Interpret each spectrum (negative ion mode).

{"spectrum": 1, "precursor_mz": 854.5920, "charge": "1-", "energy": 25, "ions": [[168.043,29],[224.069,28],[255.232,85,"C16H31O2-"],[259.243,69,"C19H31-"],[281.249,53,"C18H33O2-"],[283.264,369,"C18H35O2-"],[303.233,1000,"C20H31O2-"],[305.249,75,"C20H33O2-"],[331.264,298,"C22H35O2-"],[480.312,23],[508.338,104],[794.571,960,"C45H81NO8P- (loss of C2H4O2)"]]}
Result: phosphatidylcholine; PC 18:0_20:4; C46H84NO8P; [M+HCOO]-. Elutes at 9.7 min.

{"spectrum": 2, "precursor_mz": 714.5099, "charge": "1-", "energy": 25, "ions": [[140.011,28],[255.233,298,"C16H31O2-"],[279.233,1000,"C18H31O2-"],[280.236,35],[452.278,51,"C21H43NO7P-"],[714.508,239,"C39H73NO8P- (precursor)"]]}
Result: Level 3: PE 16:0_18:2 | C39H74NO8P | [M-H]-. Elutes at 9.7 min.

{"spectrum": 3, "precursor_mz": 748.5292, "charge": "1-", "energy": 25, "ions": [[140.011,26],[259.243,69,"C19H31-"],[285.259,20],[303.233,1000,"C20H31O2-"],[329.248,298,"C22H33O2-"],[436.285,39],[444.289,51,"C23H43NO5P-"],[462.299,157,"C23H45NO6P-"],[748.528,337,"C43H75NO7P- (precursor)"]]}
Result: Ion formula C43H75NO7P-; adduct and structure open. Likely class: Glycerophospholipids. Elutes at 9.6 min.

{"spectrum": 4, "precursor_mz": 752.5241, "charge": "1-", "energy": 25, "ions": [[140.011,28],[196.037,24],[259.243,65,"C19H31-"],[269.249,386,"C17H33O2-"],[303.233,1000,"C20H31O2-"],[466.294,79,"C22H45NO7P-"],[752.524,297,"C42H75NO8P- (precursor)"]]}
Result: Lipid: PE 17:0_20:4 (C42H76NO8P, [M-H]-). Elutes at 9.6 min.

{"spectrum": 5, "precursor_mz": 728.5273, "charge": "1-", "energy": 25, "ions": [[140.011,26],[255.232,23],[267.233,119,"C17H31O2-"],[269.249,313,"C17H33O2-"],[279.233,1000,"C18H31O2-"],[281.249,151,"C18H33O2-"],[293.248,100,"C19H33O2-"],[301.219,23],[466.295,48,"C22H45NO7P-"],[728.527,344,"C40H75NO8P- (precursor)"]]}
Result: C40H75NO8P-; most likely C40H76NO8P as [M-H]-. No structure assigned. Likely class: Glycerophospholipids. Elutes at 9.7 min.

{"spectrum": 6, "precursor_mz": 790.5398, "charge": "1-", "energy": 25, "ions": [[140.011,101,"C2H7NO4P-"],[196.038,62,"C5H11NO5P-"],[229.196,65,"C17H25-"],[255.233,39],[281.249,346,"C18H33O2-"],[283.238,156],[283.270,622],[285.258,136,"C21H33-"],[303.233,70,"C20H31O2-"],[327.233,1000,"C22H31O2-"],[329.249,585,"C22H33O2-"],[478.293,74,"C23H45NO7P-"],[480.310,184],[790.539,735,"C45H77NO8P- (precursor)"]]}
Result: Level 3: PE 18:1_22:5 | C45H78NO8P | [M-H]-. Elutes at 9.7 min.

{"spectrum": 7, "precursor_mz": 722.5137, "charge": "1-", "energy": 25, "ions": [[259.243,65,"C19H31-"],[303.233,1000,"C20H31O2-"],[418.273,51,"C21H41NO5P-"],[436.283,173,"C21H43NO6P-"],[722.514,259,"C41H73NO7P- (precursor)"]]}
Result: C41H73NO7P-; most likely C41H74NO7P as [M-H]-. No structure assigned. Likely class: Glycerophospholipids. Elutes at 9.7 min.

{"spectrum": 8, "precursor_mz": 913.5777, "charge": "1-", "energy": 25, "ions": [[78.958,20],[152.995,56,"C3H6O5P-"],[223.001,31,"C6H8O7P-"],[241.011,158,"C6H10O8P-"],[297.038,21,"C9H14O9P-"],[301.200,14],[301.235,24],[303.232,180,"C20H31O2-"],[311.296,183,"C20H39O2-"],[447.289,90],[601.280,18],[609.341,109,"C29H54O11P-"],[627.355,24],[913.582,1000,"C49H86O13P- (precursor)"]]}
Result: Ion formula C49H86O13P-; adduct and structure open. Likely class: Glycerophospholipids. Elutes at 9.7 min.

{"spectrum": 9, "precursor_mz": 738.5092, "charge": "1-", "energy": 25, "ions": [[140.011,34],[196.037,33],[255.233,404,"C16H31O2-"],[259.243,72,"C19H31-"],[303.233,1000,"C20H31O2-"],[452.278,87,"C21H43NO7P-"],[738.509,266,"C41H73NO8P- (precursor)"]]}
Result: Head-group and chain ions give phosphatidylethanolamine: PE 16:0_20:4, C41H74NO8P, [M-H]-. Elutes at 9.7 min.

{"spectrum": 10, "precursor_mz": 878.5929, "charge": "1-", "energy": 25, "ions": [[90.951,35],[168.043,54,"C4H11NO4P-"],[224.069,41,"C7H15NO5P-"],[229.196,49,"C17H25-"],[283.237,138],[283.270,525],[327.233,1000,"C22H31O2-"],[490.328,29],[508.341,179,"C25H51NO7P-"],[818.571,972,"C47H81NO8P- (loss of C2H4O2)"]]}
Result: C49H85NO10P-; most likely C48H84NO8P as [M+HCOO]-. No structure assigned. Likely class: Glycerophospholipids. Elutes at 9.7 min.

{"spectrum": 11, "precursor_mz": 762.5084, "charge": "1-", "energy": 25, "ions": [[140.011,68,"C2H7NO4P-"],[196.038,48,"C5H11NO5P-"],[229.196,57,"C17H25-"],[255.233,844,"C16H31O2-"],[283.243,422,"C21H31-"],[327.233,1000,"C22H31O2-"],[434.268,26],[452.278,192,"C21H43NO7P-"],[762.509,503,"C43H73NO8P- (precursor)"]]}
Result: phosphatidylethanolamine; PE 16:0_22:6; C43H74NO8P; [M-H]-. Elutes at 9.7 min.

{"spectrum": 12, "precursor_mz": 582.5111, "charge": "1-", "energy": 25, "ions": [[125.080,141],[199.234,116],[280.265,172,"C18H34NO-"],[301.200,385],[301.244,371],[536.504,1000,"C34H66NO3- (loss of CH2O2)"]]}
Result: Ion formula C35H68NO5-; adduct and structure open. Likely class: Sphingolipids. Elutes at 9.7 min.

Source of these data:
Source: Mus musculus
Mass spectrometer: Thermo Q Exactive Plus Orbitrap
This injection: material: liver; genotype: wild type; treatment: 24 h fasting, no NAC; method: negative mode, reversed phase C18; chromatography: Reversed phase; ACQUITY UPLC CSH C18 (100 x 2.1mm,1.7um)
Project: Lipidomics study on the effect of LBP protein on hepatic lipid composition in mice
